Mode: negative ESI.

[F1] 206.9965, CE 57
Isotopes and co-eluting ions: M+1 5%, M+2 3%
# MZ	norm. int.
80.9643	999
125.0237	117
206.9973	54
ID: Composition C6H7O6S-; not identified further. Confidence 1.00. tR 2.1 min.
Peak assignments: m/z 80.9643 HO3S- | m/z 125.0237 C6H5O3- (H2O3S lost) | m/z 206.9973 precursor

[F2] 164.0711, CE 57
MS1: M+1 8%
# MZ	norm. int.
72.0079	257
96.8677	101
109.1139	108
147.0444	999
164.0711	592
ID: Likely formula C9H11NO2 ([M-H]-, ion C9H10NO2-). Confidence 0.95. tR 2.0 min.
Peak assignments: m/z 72.0079 C2H2NO2- (C7H8 lost) | m/z 147.0444 C9H7O2- (NH3 lost) | m/z 164.0711 precursor

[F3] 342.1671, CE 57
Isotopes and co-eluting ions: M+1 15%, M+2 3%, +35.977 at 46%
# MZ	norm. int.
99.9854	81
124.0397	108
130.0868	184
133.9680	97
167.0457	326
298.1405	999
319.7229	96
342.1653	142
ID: Likely formula C15H25N3O6 ([M-H]-, ion C15H24N3O6-). Confidence 0.96. tR 2.1 min.
Candidates for C15H25N3O6 [M-H]-, with the chance of each: CCC(C)C(NC(=O)C(NC(=O)C1CCC(=O)N1)C(C)O)C(=O)O (in silico): 0.06 | CC(C)CC(NC(=O)C(NC(=O)C1CCC(=O)N1)C(C)O)C(=O)O (in silico): 0.05 | not listed: 0.89
Peak assignments: m/z 124.0397 C6H6NO2- | m/z 130.0868 C6H12NO2- | m/z 167.0457 C7H7N2O3- | m/z 298.1405 C13H20N3O5- (C2H4O lost) | m/z 342.1653 precursor

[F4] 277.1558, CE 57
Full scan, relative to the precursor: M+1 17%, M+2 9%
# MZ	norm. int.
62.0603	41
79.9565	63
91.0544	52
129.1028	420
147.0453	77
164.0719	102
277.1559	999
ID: H-Ile-Phe, CCC(C)C(N)C(=O)NC(Cc1ccccc1)C(=O)O or a close isomer (C15H22N2O3, [M-H]-). Class: Carboxylic acids and derivatives. Confidence 0.96. tR 2.1 min.
Peak assignments: m/z 62.0603 C2H8NO- | m/z 91.0544 C7H7- | m/z 129.1028 C6H13N2O- | m/z 147.0453 C9H7O2- | m/z 164.0719 C9H10NO2- | m/z 277.1559 precursor

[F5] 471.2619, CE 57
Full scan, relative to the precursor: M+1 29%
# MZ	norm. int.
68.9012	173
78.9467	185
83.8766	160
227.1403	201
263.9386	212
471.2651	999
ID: Not annotated. tR 2.0 min.

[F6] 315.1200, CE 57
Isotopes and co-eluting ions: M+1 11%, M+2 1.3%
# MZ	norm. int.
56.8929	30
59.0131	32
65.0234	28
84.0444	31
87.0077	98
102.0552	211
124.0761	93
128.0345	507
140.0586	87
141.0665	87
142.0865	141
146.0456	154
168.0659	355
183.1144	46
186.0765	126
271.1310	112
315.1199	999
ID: Composition C13H19N2O7-; not identified further. Class: Carboxylic acids and derivatives. Confidence 1.00. tR 2.1 min.
Peak assignments: m/z 59.0131 C2H3O2- | m/z 65.0234 CH5O3- | m/z 84.0444 C4H6NO- | m/z 87.0077 C3H3O3- | m/z 102.0552 C4H8NO2- | m/z 124.0761 C7H10NO- | m/z 128.0345 C5H6NO3- | m/z 141.0665 C6H9N2O2- | m/z 142.0865 C7H12NO2- | m/z 146.0456 C5H8NO4- | m/z 168.0659 C8H10NO3- | m/z 183.1144 C9H15N2O2- | m/z 186.0765 C8H12NO4- | m/z 315.1199 precursor

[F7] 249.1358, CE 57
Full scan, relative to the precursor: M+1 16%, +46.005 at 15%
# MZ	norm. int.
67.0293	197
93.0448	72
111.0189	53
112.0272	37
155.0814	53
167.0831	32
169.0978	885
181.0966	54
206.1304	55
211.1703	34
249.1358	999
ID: Composition C12H17N4O2-; not identified further. Class: Carboxylic acids and derivatives. Confidence 1.00. tR 1.9 min.
Peak assignments: m/z 67.0293 C3H3N2- | m/z 93.0448 C5H5N2- | m/z 111.0189 C4H3N2O2- | m/z 155.0814 C7H11N2O2- (C5H6N2 lost) | m/z 169.0978 C8H13N2O2- (C4H4N2 lost) | m/z 181.0966 C9H13N2O2- (C3H4N2 lost) | m/z 206.1304 C11H16N3O- (HNCO lost) | m/z 249.1358 precursor

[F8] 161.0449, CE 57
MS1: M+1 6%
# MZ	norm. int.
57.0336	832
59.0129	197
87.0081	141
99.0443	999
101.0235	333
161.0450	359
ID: Composition C6H9O5-; not identified further. Class: Fatty Acyls. Confidence 1.00. tR 1.9 min.
Peak assignments: m/z 57.0336 C3H5O- | m/z 59.0129 C2H3O2- | m/z 87.0081 C3H3O3- (C3H6O2 lost) | m/z 99.0443 C5H7O2- (CH2O3 lost) | m/z 101.0235 C4H5O3- (C2H4O2 lost) | m/z 161.0450 precursor

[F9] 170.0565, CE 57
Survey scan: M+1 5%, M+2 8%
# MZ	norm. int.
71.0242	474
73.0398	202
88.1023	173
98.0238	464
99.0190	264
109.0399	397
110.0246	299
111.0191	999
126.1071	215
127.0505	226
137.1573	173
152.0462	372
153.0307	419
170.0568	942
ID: Composition C6H8N3O3-; not identified further. Class: Carboxylic acids and derivatives. Confidence 1.00. tR 2.1 min.
Peak assignments: m/z 71.0242 C2H3N2O- (C4H5NO2 lost) | m/z 73.0398 C2H5N2O- (C4H3NO2 lost) | m/z 98.0238 C4H4NO2- (C2H4N2O lost) | m/z 99.0190 C3H3N2O2- (C3H5NO lost) | m/z 109.0399 C5H5N2O- (CH3NO2 lost) | m/z 110.0246 C5H4NO2- (CH4N2O lost) | m/z 111.0191 C4H3N2O2- (C2H5NO lost) | m/z 127.0505 C5H7N2O2- (HNCO lost) | m/z 152.0462 C6H6N3O2- (H2O lost) | m/z 153.0307 C6H5N2O3- (NH3 lost) | m/z 170.0568 precursor

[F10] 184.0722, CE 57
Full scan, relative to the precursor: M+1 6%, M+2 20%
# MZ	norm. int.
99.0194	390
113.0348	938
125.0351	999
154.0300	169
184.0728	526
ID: Likely formula C7H11N3O3 ([M-H]-, ion C7H10N3O3-). Confidence 0.96. tR 2.0 min.
Candidates for C7H11N3O3 [M-H]-, with the chance of each: 3-[(2S)-3,6-dioxopiperazin-2-yl]propanamide, NC(=O)CCC1NC(=O)CNC1=O (in silico): 0.15 | 2-(5-methyl-3,6-dioxopiperazin-2-yl)acetamide, CC1NC(=O)C(CC(N)=O)NC1=O: 0.03 | not listed: 0.82
Peak assignments: m/z 99.0194 C3H3N2O2- (C4H7NO lost) | m/z 113.0348 C4H5N2O2- (C3H5NO lost) | m/z 125.0351 C5H5N2O2- (C2H5NO lost) | m/z 184.0728 precursor

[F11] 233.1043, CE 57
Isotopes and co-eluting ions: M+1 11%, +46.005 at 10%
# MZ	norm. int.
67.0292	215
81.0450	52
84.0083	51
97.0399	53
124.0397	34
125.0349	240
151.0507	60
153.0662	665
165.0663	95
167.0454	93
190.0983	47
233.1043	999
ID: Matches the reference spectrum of Cyclo(his-pro). Formula C11H14N4O2, ion [M-H]-, structure C1(Cc2cnc[nH]2)NC(=O)C2CCCN2C1=O. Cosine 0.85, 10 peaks. tR 2.1 min.
Peak assignments: m/z 67.0292 C3H3N2- | m/z 81.0450 C4H5N2- | m/z 84.0083 C3H2NO2- | m/z 97.0399 C4H5N2O- | m/z 125.0349 C5H5N2O2- | m/z 151.0507 C7H7N2O2- (C4H6N2 lost) | m/z 153.0662 C7H9N2O2- (C4H4N2 lost) | m/z 165.0663 C8H9N2O2- (C3H4N2 lost) | m/z 190.0983 C10H12N3O- (HNCO lost) | m/z 233.1043 precursor

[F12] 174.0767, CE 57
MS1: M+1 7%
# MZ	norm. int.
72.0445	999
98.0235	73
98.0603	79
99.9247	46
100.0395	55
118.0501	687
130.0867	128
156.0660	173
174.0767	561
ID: Composition C7H12NO4-; not identified further. Class: Carboxylic acids and derivatives. Confidence 1.00. tR 2.1 min.
Peak assignments: m/z 72.0445 C3H6NO- | m/z 98.0235 C4H4NO2- (C3H8O2 lost) | m/z 98.0603 C5H8NO- (C2H4O3 lost) | m/z 100.0395 C4H6NO2- (C3H6O2 lost) | m/z 118.0501 C4H8NO3- (C3H4O lost) | m/z 130.0867 C6H12NO2- (CO2 lost) | m/z 156.0660 C7H10NO3- (H2O lost) | m/z 174.0767 precursor

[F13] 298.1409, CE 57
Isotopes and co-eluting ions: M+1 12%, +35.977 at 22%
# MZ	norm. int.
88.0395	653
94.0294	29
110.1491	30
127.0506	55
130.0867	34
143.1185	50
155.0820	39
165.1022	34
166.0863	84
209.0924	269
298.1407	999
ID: Composition C13H20N3O5-; not identified further. Confidence 1.00. tR 2.1 min.
Peak assignments: m/z 88.0395 C3H6NO2- | m/z 94.0294 C5H4NO- | m/z 127.0506 C5H7N2O2- | m/z 130.0867 C6H12NO2- | m/z 143.1185 C7H15N2O- | m/z 155.0820 C7H11N2O2- | m/z 165.1022 C9H13N2O- | m/z 166.0863 C9H12NO2- | m/z 209.0924 C10H13N2O3- (C3H7NO2 lost) | m/z 298.1407 precursor

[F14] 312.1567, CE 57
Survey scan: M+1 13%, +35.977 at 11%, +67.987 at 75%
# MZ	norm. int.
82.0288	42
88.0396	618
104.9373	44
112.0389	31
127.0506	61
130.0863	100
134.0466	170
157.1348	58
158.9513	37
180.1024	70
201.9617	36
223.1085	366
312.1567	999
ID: Composition C14H22N3O5-; not identified further. Confidence 0.99. tR 1.9 min.
Peak assignments: m/z 82.0288 C4H4NO- | m/z 88.0396 C3H6NO2- | m/z 112.0389 C5H6NO2- | m/z 127.0506 C5H7N2O2- | m/z 130.0863 C6H12NO2- | m/z 157.1348 C8H17N2O- | m/z 180.1024 C10H14NO2- | m/z 223.1085 C11H15N2O3- (C3H7NO2 lost) | m/z 312.1567 precursor

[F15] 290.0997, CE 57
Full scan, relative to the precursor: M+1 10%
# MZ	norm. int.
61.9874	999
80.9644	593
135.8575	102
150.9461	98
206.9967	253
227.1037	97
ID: Unknown. tR 2.0 min.

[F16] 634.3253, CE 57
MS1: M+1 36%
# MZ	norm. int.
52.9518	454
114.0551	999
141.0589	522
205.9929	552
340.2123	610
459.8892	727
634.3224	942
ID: Unknown. tR 2.1 min.

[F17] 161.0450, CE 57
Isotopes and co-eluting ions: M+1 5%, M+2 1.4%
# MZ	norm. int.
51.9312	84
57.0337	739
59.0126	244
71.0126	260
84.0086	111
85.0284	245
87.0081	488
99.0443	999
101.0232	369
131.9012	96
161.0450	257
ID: Composition C6H9O5-; not identified further. Confidence 1.00. tR 2.0 min.
Peak assignments: m/z 57.0337 C3H5O- | m/z 59.0126 C2H3O2- | m/z 71.0126 C3H3O2- (C3H6O3 lost) | m/z 85.0284 C4H5O2- (C2H4O3 lost) | m/z 87.0081 C3H3O3- (C3H6O2 lost) | m/z 99.0443 C5H7O2- (CH2O3 lost) | m/z 101.0232 C4H5O3- (C2H4O2 lost) | m/z 161.0450 precursor

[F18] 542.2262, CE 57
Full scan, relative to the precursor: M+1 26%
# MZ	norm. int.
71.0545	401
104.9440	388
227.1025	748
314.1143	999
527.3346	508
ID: No confident match or formula. tR 1.9 min.

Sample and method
Instrument: Thermo Q Exactive HF hybrid Orbitrap
Study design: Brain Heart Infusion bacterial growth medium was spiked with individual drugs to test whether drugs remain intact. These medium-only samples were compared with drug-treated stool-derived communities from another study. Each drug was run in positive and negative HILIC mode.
Run details: run type: pooled QC; sample source: bacterial growth media; material: Media; chromatography: HILIC; ACQUITY UPLC BEH Amide (150 x 2.1mm,1.7um)
Study: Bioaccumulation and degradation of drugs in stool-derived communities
